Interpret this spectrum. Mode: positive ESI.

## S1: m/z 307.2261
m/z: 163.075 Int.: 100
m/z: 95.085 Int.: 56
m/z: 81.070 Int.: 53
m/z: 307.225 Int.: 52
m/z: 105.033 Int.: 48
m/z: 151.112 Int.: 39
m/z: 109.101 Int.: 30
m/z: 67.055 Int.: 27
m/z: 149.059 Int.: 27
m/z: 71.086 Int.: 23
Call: Main product ions: 163.075 C10H11O2+, 95.085 C7H11+, 81.070 C6H9+. Level 3: related to FA 18:3 methyl ester, with +O -H2 (+13.9793 Da). Formula C19H30O3, [M+H]+. The formula is firmer than the structure. Retention time: 378 s.

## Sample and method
Source given for the study: environmental samples
Acquired on: Q Exactive
Method: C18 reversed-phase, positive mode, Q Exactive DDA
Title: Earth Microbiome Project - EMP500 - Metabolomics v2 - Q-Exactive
